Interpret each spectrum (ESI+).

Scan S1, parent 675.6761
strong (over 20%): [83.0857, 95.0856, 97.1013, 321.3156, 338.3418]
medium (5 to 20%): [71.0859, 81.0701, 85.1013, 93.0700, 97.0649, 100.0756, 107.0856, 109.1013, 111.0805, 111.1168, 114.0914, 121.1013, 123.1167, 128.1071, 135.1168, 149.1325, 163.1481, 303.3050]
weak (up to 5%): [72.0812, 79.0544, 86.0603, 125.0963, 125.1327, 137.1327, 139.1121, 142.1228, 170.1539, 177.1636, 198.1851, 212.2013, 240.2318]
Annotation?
The ion is C44H87N2O2+. (p = 0.99). RT = 13.5 min.
Peaks: 71.0859 C5H11+; 79.0544 C6H7+; 81.0701 C6H9+; 83.0857 C6H11+; 85.1013 C6H13+; 93.0700 C7H9+; 95.0856 C7H11+; 97.0649 C6H9O+; 97.1013 C7H13+; 100.0756 C5H10NO+; 107.0856 C8H11+; 109.1013 C8H13+; 111.0805 C7H11O+; 111.1168 C8H15+; 114.0914 C6H12NO+; 121.1013 C9H13+; 123.1167 C9H15+; 125.0963 C8H13O+; 128.1071 C7H14NO+; 135.1168 C10H15+; 149.1325 C11H17+; 163.1481 C12H19+; 303.3050 C22H39+; 321.3156 C22H41O+; 338.3418 C22H44NO+

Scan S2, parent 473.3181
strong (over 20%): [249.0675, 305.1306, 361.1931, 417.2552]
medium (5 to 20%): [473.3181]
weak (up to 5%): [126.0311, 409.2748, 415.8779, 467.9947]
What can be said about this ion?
Likely formula C29H45O3P ([M+H]+, ion C29H46O3P+). Class: Benzene and substituted derivatives. (p = 0.91). RT = 13.5 min.
Peaks: 249.0675 C13H14O3P+; 305.1306 C17H22O3P+ (loss of C12H24); 361.1931 C21H30O3P+ (loss of C8H16); 417.2552 C25H38O3P+ (loss of C4H8); 473.3181 C29H46O3P+ precursor
Candidates for C29H45O3P [M+H]+, with the chance of each: CC(C)(C)c1ccc(OP(C)(=O)Oc2ccc(C(C)(C)C)cc2C(C)(C)C)c(C(C)(C)C)c1: 0.25; bis(2,4-ditert-butylphenyl) methyl phosphite, COP(Oc1ccc(C(C)(C)C)cc1C(C)(C)C)Oc1ccc(C(C)(C)C)cc1C(C)(C)C: 0.14; Cc1cc(C(C)(C)C)c(OP(O)Oc2ccc(C(C)(C)C)cc2C(C)(C)C)c(C(C)(C)C)c1: 0.11; other: 0.50

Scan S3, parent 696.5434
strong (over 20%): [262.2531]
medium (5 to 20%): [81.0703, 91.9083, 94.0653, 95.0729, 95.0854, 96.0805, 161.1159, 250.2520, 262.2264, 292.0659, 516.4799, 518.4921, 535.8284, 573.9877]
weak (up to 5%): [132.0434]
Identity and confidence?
The ion is C40H74NO8+. Class: Sphingolipids. (p = 1.00). RT = 13.9 min.
Peaks: 81.0703 C6H9+; 94.0653 C6H8N+; 95.0854 C7H11+; 96.0805 C6H10N+; 262.2531 C18H32N+; 518.4921 C34H64NO2+ (loss of C6H10O6)

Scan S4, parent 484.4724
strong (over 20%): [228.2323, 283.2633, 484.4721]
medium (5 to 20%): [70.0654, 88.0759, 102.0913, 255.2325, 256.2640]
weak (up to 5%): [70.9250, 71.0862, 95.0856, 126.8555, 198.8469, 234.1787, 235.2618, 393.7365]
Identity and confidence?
Tentative composition C30H62NO3+. (p = 0.75). RT = 13.9 min.
Peaks: 70.0654 C4H8N+; 71.0862 C5H11+; 88.0759 C4H10NO+; 95.0856 C7H11+; 102.0913 C5H12NO+; 228.2323 C14H30NO+; 255.2325 C16H31O2+; 256.2640 C16H34NO+; 283.2633 C18H35O2+; 484.4721 C30H62NO3+ precursor

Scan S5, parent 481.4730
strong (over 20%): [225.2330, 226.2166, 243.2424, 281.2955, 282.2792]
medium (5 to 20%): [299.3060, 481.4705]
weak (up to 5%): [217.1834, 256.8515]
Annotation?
Likely formula C30H60N2O2 ([M+H]+, ion C30H61N2O2+). (p = 0.95). RT = 15.2 min.
Peaks: 225.2330 C14H29N2+; 226.2166 C14H28NO+; 243.2424 C14H31N2O+; 281.2955 C18H37N2+; 282.2792 C18H36NO+ (loss of C12H25NO); 299.3060 C18H39N2O+ (loss of C12H22O); 481.4705 C30H61N2O2+ precursor
Candidates for C30H60N2O2 [M+H]+, with the chance of each: CCCCCCCCCCCCCCCC(=O)NCCNC(=O)CCCCCCCCCCC (in silico): 0.18; other: 0.82

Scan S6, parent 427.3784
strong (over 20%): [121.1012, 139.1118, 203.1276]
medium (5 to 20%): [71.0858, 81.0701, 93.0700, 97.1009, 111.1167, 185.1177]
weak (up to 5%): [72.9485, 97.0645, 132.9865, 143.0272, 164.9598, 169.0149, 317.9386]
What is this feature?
Likely formula C26H50O4 ([M+H]+, ion C26H51O4+). (p = 0.94). RT = 15.2 min.
Peaks: 71.0858 C5H11+; 81.0701 C6H9+; 93.0700 C7H9+; 97.0645 C6H9O+; 97.1009 C7H13+; 111.1167 C8H15+; 121.1012 C9H13+; 139.1118 C9H15O+; 185.1177 C10H17O3+; 203.1276 C10H19O4+
Candidates for C26H50O4 [M+H]+, with the chance of each: bis (2ethylhexyl) sebacate, CCCCC(CC)COC(=O)CCCCCCCCC(=O)OCC(CC)CCCC: 0.11; Dioctyl sebacate, CCCCCCCCOC(=O)CCCCCCCCC(=O)OCCCCCCCC: 0.08; other: 0.81

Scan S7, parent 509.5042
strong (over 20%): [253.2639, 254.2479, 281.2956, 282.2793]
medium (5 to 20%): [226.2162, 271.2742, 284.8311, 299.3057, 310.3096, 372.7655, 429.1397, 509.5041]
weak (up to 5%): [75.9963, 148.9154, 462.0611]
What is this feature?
Likely formula C32H64N2O2 ([M+H]+, ion C32H65N2O2+). Class: Fatty Acyls. (p = 0.93). RT = 16.4 min.
Peaks: 226.2162 C14H28NO+; 253.2639 C16H33N2+; 254.2479 C16H32NO+; 271.2742 C16H35N2O+; 281.2956 C18H37N2+; 282.2793 C18H36NO+; 299.3057 C18H39N2O+; 310.3096 C20H40NO+ (loss of C12H25NO); 509.5041 C32H65N2O2+ precursor
Candidates for C32H64N2O2 [M+H]+, with the chance of each: N-[2-(tetradecanoylamino)ethyl]hexadecanamide, CCCCCCCCCCCCCCCC(=O)NCCNC(=O)CCCCCCCCCCCCC: 0.50; other: 0.50

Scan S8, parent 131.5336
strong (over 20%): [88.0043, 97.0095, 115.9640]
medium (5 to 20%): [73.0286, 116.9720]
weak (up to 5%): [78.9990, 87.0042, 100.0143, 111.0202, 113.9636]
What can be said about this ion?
No annotation. RT = 16.8 min

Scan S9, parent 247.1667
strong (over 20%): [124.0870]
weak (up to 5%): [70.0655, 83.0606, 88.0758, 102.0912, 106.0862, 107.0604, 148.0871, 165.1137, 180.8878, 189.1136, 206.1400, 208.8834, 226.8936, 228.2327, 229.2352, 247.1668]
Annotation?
The ion is C12H19N6+. (p = 0.97). RT = 16.8 min.
Peaks: 124.0870 C6H10N3+ (loss of C6H9N3); 247.1668 C12H19N6+ precursor

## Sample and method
Instrument: Q Exactive
Study design: Benchmark dataset of mixtures of four extracts (human serum reference material, two human fecal samples, tomato seedling) combined at defined ratios. Runs were acquired on a Q Exactive under three chromatographic conditions to test ordination methods on gradients of sample proportions.
Sample: method: C18 chromatography, positive mode, Q Exactive; run type: blank
Study: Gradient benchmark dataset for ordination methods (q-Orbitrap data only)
